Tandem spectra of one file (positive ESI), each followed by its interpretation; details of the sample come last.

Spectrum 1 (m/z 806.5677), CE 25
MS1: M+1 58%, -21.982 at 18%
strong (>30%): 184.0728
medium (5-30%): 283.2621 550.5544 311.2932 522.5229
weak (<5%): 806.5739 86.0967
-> PC 38:6, C46H80NO8P, [M+H]+; phosphatidylcholine by its class-specific fragments. Sum composition; the individual chains are not resolved. Eluted at 1041 s.
Annotated peaks: 806.5739 precursor; 550.5544 C36H72NO2+; 184.0728 C5H15NO4P+

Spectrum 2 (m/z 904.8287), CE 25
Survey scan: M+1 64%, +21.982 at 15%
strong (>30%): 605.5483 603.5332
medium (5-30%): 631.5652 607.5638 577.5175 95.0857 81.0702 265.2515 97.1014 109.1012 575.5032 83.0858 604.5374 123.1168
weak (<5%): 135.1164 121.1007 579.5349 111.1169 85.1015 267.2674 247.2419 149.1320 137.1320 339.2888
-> Level 3: TG 54:2 | C57H106O6 | [M+NH4]+. Eluted at 1042 s.
Annotated peaks: 631.5652 C41H75O4+; 603.5332 C39H71O4+; 579.5349 C37H71O4+; 577.5175 C37H69O4+; 575.5032 C37H67O4+; 135.1164 C10H15+; 123.1168 C9H15+; 121.1007 C9H13+; 111.1169 C8H15+; 109.1012 C8H13+; 97.1014 C7H13+; 95.0857 C7H11+; 85.1015 C6H13+; 83.0858 C6H11+; 81.0702 C6H9+

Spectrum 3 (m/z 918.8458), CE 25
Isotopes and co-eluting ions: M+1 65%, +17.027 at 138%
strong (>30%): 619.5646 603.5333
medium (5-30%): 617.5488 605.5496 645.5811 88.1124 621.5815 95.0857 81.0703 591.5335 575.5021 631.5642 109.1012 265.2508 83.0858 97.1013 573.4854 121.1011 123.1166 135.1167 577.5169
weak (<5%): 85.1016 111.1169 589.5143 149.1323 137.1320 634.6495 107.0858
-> The ion is C58H112NO6+. Likely class: Glycerolipids. Eluted at 1042 s.
Annotated peaks: 645.5811 C42H77O4+; 621.5815 C40H77O4+; 619.5646 C40H75O4+; 617.5488 C40H73O4+; 605.5496 C39H73O4+; 603.5333 C39H71O4+; 591.5335 C38H71O4+; 575.5021 C37H67O4+; 135.1167 C10H15+; 123.1166 C9H15+; 121.1011 C9H13+; 111.1169 C8H15+; 109.1012 C8H13+; 97.1013 C7H13+; 95.0857 C7H11+; 85.1016 C6H13+; 83.0858 C6H11+; 81.0703 C6H9+

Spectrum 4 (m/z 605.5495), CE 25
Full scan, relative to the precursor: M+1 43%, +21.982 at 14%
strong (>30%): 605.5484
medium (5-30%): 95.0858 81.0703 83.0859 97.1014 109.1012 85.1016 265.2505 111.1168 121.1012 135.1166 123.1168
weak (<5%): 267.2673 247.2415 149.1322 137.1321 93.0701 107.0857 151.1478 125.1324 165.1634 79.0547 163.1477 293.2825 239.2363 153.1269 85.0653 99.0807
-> The ion is C39H73O4+. Eluted at 1042 s.
Annotated peaks: 605.5484 precursor; 247.2415 C18H31+; 165.1634 C12H21+; 163.1477 C12H19+; 153.1269 C10H17O+; 151.1478 C11H19+; 149.1322 C11H17+; 137.1321 C10H17+; 135.1166 C10H15+; 125.1324 C9H17+; 123.1168 C9H15+; 121.1012 C9H13+; 111.1168 C8H15+; 109.1012 C8H13+; 107.0857 C8H11+; 99.0807 C6H11O+; 97.1014 C7H13+; 95.0858 C7H11+; 93.0701 C7H9+; 85.1016 C6H13+; 85.0653 C5H9O+; 83.0859 C6H11+; 81.0703 C6H9+; 79.0547 C6H7+

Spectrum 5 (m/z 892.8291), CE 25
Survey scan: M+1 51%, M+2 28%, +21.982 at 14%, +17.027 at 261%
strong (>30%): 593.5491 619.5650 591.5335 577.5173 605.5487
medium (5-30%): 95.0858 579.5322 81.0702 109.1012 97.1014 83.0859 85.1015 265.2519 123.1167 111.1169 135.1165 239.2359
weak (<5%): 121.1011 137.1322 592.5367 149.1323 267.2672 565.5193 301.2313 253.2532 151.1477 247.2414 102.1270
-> Level 3: TG 53:1 | C56H106O6 | [M+NH4]+. Only the total of carbons and double bonds is known. Eluted at 1043 s.
Annotated peaks: 619.5650 C40H75O4+; 593.5491 C38H73O4+; 591.5335 C38H71O4+; 137.1322 C10H17+; 135.1165 C10H15+; 123.1167 C9H15+; 121.1011 C9H13+; 111.1169 C8H15+; 109.1012 C8H13+; 97.1014 C7H13+; 95.0858 C7H11+; 85.1015 C6H13+; 83.0859 C6H11+; 81.0702 C6H9+

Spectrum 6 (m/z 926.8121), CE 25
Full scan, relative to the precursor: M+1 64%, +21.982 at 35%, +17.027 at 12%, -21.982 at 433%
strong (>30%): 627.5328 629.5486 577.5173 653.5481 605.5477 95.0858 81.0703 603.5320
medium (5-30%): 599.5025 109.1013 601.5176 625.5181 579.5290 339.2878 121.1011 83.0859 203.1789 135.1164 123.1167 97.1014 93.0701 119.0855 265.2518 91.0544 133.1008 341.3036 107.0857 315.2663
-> Level 3: TG 56:5 | C59H104O6 | [M+NH4]+. Only the total of carbons and double bonds is known. Eluted at 1044 s.
Annotated peaks: 625.5181 C41H69O4+; 601.5176 C39H69O4+; 599.5025 C39H67O4+; 203.1789 C15H23+; 135.1164 C10H15+; 133.1008 C10H13+; 123.1167 C9H15+; 121.1011 C9H13+; 119.0855 C9H11+; 109.1013 C8H13+; 107.0857 C8H11+; 97.1014 C7H13+; 95.0858 C7H11+; 93.0701 C7H9+; 91.0544 C7H7+; 83.0859 C6H11+; 81.0703 C6H9+

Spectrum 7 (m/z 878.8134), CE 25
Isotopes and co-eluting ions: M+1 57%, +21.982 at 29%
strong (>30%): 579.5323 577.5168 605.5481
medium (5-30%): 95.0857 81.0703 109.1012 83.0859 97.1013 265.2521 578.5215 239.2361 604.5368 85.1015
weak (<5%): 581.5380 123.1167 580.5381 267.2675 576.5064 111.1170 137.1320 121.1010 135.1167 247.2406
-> triacylglycerol; TG 52:1; C55H104O6; [M+NH4]+. Eluted at 1045 s.
Annotated peaks: 265.2521 C18H33O+; 123.1167 C9H15+; 109.1012 C8H13+; 97.1013 C7H13+; 95.0857 C7H11+; 85.1015 C6H13+; 83.0859 C6H11+; 81.0703 C6H9+

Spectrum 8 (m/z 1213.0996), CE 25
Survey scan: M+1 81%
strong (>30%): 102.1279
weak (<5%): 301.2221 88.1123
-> Not annotated. Eluted at 1046 s.

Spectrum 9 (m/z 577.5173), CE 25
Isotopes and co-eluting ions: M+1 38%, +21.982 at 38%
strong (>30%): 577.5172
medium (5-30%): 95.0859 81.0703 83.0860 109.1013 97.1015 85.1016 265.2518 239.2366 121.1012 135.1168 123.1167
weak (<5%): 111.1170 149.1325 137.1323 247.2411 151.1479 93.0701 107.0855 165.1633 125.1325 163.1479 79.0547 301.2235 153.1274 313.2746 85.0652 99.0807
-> The ion is C37H69O4+. Eluted at 1047 s.
Annotated peaks: 577.5172 precursor; 313.2746 C19H37O3+; 239.2366 C16H31O+; 165.1633 C12H21+; 163.1479 C12H19+; 153.1274 C10H17O+; 151.1479 C11H19+; 149.1325 C11H17+; 137.1323 C10H17+; 135.1168 C10H15+; 125.1325 C9H17+; 123.1167 C9H15+; 121.1012 C9H13+; 111.1170 C8H15+; 109.1013 C8H13+; 107.0855 C8H11+; 97.1015 C7H13+; 95.0859 C7H11+; 93.0701 C7H9+; 85.1016 C6H13+; 83.0860 C6H11+; 81.0703 C6H9+; 79.0547 C6H7+

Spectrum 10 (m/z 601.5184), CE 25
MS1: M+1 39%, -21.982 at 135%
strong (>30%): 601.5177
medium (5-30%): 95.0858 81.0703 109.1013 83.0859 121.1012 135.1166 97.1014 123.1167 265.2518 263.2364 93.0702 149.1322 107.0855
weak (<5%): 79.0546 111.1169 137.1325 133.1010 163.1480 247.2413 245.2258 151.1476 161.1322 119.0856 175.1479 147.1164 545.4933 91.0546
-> Likely formula C39H70O5 ([M+H-H2O]+, ion C39H69O4+). Eluted at 1047 s.
Annotated peaks: 601.5177 precursor; 545.4933 C36H65O3+; 263.2364 C18H31O+; 245.2258 C18H29+; 175.1479 C13H19+; 163.1480 C12H19+; 161.1322 C12H17+; 151.1476 C11H19+; 149.1322 C11H17+; 147.1164 C11H15+; 137.1325 C10H17+; 135.1166 C10H15+; 133.1010 C10H13+; 123.1167 C9H15+; 121.1012 C9H13+; 119.0856 C9H11+; 111.1169 C8H15+; 109.1013 C8H13+; 107.0855 C8H11+; 97.1014 C7H13+; 95.0858 C7H11+; 93.0702 C7H9+; 91.0546 C7H7+; 83.0859 C6H11+; 81.0703 C6H9+; 79.0546 C6H7+

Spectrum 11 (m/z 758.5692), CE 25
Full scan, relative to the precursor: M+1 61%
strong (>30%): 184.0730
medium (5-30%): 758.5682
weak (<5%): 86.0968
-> [M+H]+ of PC 34:2, C42H80NO8P. Eluted at 1048 s.
Annotated peaks: 758.5682 precursor; 184.0730 C5H15NO4P+

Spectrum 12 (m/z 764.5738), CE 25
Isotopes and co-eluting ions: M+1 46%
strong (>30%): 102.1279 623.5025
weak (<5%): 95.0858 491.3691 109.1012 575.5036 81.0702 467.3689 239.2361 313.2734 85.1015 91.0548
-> Unknown. Eluted at 1048 s.

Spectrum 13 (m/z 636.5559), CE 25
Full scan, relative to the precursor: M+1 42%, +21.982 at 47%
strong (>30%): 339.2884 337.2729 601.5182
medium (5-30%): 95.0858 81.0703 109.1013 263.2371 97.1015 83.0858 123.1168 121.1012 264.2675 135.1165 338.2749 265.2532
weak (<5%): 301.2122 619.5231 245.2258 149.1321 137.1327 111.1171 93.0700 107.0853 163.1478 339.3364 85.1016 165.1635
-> Fragments are those of a diacylglycerol. Mass fits DG 18:1_18:2, C39H70O5, as [M+NH4]+. Double-bond positions are not determined. Eluted at 1049 s.
Annotated peaks: 601.5182 C39H69O4+; 337.2729 C21H37O3+; 265.2532 C18H33O+; 263.2371 C18H31O+; 135.1165 C10H15+; 123.1168 C9H15+; 121.1012 C9H13+; 109.1013 C8H13+; 97.1015 C7H13+; 95.0858 C7H11+; 83.0858 C6H11+; 81.0703 C6H9+

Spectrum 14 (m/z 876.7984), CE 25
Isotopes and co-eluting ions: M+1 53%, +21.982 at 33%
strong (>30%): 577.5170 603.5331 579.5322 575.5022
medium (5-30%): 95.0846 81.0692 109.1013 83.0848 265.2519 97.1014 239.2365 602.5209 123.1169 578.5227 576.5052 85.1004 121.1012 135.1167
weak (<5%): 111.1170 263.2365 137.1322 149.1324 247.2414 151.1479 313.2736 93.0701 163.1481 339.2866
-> Lipid: TG 52:2 (C55H102O6, [M+NH4]+). Only the total of carbons and double bonds is known. Eluted at 1049 s.
Annotated peaks: 603.5331 C39H71O4+; 575.5022 C37H67O4+; 265.2519 C18H33O+; 263.2365 C18H31O+; 239.2365 C16H31O+; 135.1167 C10H15+; 123.1169 C9H15+; 121.1012 C9H13+; 111.1170 C8H15+; 109.1013 C8H13+; 97.1014 C7H13+; 85.1004 C6H13+; 83.0848 C6H11+; 81.0692 C6H9+

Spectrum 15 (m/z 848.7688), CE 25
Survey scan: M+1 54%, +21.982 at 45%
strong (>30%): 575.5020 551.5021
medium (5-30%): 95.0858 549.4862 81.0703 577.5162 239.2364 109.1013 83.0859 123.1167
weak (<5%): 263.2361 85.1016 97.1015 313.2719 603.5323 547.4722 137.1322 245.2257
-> triacylglycerol; TG 50:2; C53H98O6; [M+NH4]+. Eluted at 1049 s.
Annotated peaks: 575.5020 C37H67O4+; 551.5021 C35H67O4+; 239.2364 C16H31O+; 123.1167 C9H15+; 109.1013 C8H13+; 97.1015 C7H13+; 95.0858 C7H11+; 85.1016 C6H13+; 83.0859 C6H11+; 81.0703 C6H9+

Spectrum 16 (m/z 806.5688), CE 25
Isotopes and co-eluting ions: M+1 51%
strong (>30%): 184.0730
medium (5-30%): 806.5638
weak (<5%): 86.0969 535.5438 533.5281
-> [M+H]+ of PC 38:6, C46H80NO8P (rule-based lipid annotation). Only the total of carbons and double bonds is known. Eluted at 1050 s.
Annotated peaks: 806.5638 precursor; 184.0730 C5H15NO4P+

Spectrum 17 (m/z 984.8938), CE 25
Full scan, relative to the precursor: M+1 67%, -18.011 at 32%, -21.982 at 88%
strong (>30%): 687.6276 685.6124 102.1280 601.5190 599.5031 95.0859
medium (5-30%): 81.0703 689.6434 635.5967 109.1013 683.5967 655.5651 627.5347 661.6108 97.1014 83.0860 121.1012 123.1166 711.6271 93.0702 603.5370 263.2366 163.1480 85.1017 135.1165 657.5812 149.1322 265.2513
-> The ion is C63H118NO6+. Eluted at 1050 s.
Annotated peaks: 711.6271 C47H83O4+; 689.6434 C45H85O4+; 687.6276 C45H83O4+; 685.6124 C45H81O4+; 683.5967 C45H79O4+; 657.5812 C43H77O4+; 655.5651 C43H75O4+; 635.5967 C41H79O4+; 627.5347 C41H71O4+; 603.5370 C39H71O4+; 601.5190 C39H69O4+; 599.5031 C39H67O4+; 263.2366 C18H31O+; 163.1480 C12H19+; 149.1322 C11H17+; 135.1165 C10H15+; 123.1166 C9H15+; 121.1012 C9H13+; 109.1013 C8H13+; 97.1014 C7H13+; 95.0859 C7H11+; 93.0702 C7H9+; 85.1017 C6H13+; 83.0860 C6H11+; 81.0703 C6H9+

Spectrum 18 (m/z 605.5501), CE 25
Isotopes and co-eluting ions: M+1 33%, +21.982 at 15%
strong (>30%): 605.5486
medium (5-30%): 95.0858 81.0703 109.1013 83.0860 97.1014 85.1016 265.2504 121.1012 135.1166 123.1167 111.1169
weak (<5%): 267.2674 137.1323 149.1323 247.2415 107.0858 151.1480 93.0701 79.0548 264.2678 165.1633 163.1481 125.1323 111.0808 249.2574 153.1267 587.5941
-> The ion is C39H73O4+. Eluted at 1050 s.
Annotated peaks: 605.5486 precursor; 247.2415 C18H31+; 165.1633 C12H21+; 163.1481 C12H19+; 151.1480 C11H19+; 149.1323 C11H17+; 137.1323 C10H17+; 135.1166 C10H15+; 125.1323 C9H17+; 123.1167 C9H15+; 121.1012 C9H13+; 111.1169 C8H15+; 109.1013 C8H13+; 107.0858 C8H11+; 97.1014 C7H13+; 95.0858 C7H11+; 93.0701 C7H9+; 85.1016 C6H13+; 83.0860 C6H11+; 81.0703 C6H9+; 79.0548 C6H7+

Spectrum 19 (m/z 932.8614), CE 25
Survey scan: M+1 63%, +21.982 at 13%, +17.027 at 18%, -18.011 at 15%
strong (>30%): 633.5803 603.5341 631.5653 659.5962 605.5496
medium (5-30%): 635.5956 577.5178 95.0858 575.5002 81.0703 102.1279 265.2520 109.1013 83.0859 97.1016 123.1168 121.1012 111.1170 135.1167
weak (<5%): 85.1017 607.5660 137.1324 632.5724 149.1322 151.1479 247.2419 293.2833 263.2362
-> The ion is C59H114NO6+. Eluted at 1051 s.
Annotated peaks: 659.5962 C43H79O4+; 635.5956 C41H79O4+; 633.5803 C41H77O4+; 631.5653 C41H75O4+; 607.5660 C39H75O4+; 605.5496 C39H73O4+; 603.5341 C39H71O4+; 577.5178 C37H69O4+; 265.2520 C18H33O+; 135.1167 C10H15+; 123.1168 C9H15+; 121.1012 C9H13+; 111.1170 C8H15+; 109.1013 C8H13+; 97.1016 C7H13+; 95.0858 C7H11+; 85.1017 C6H13+; 83.0859 C6H11+; 81.0703 C6H9+

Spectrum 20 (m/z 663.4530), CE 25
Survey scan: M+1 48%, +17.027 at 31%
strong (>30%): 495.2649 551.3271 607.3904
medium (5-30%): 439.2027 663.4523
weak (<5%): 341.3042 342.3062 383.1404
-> Neutral formula C42H63O4P ([M+H]+); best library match Tris(2,4-di-tert-butylphenyl)phosphate, SMILES O(c1ccc(C(C)(C)C)cc1C(C)(C)C)P(=O)(Oc1ccc(C(C)(C)C)cc1C(C)(C)C)Oc1ccc(C(C)(C)C)cc1C(C)(C)C. A positional isomer or stereoisomer could give the same spectrum. Eluted at 1052 s.
Annotated peaks: 663.4523 precursor; 607.3904 C38H56O4P+; 551.3271 C34H48O4P+; 495.2649 C30H40O4P+; 439.2027 C26H32O4P+; 383.1404 C22H24O4P+

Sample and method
Sample origin: Mus musculus
Mass spectrometer: Thermo Q Exactive Plus Orbitrap
Sample: method: positive mode, reversed phase C18; genotype: wild type; material: liver; treatment: 24 h fasting, no NAC; chromatography: Reversed phase; ACQUITY UPLC CSH C18 (100 x 2.1mm,1.7um)
Project: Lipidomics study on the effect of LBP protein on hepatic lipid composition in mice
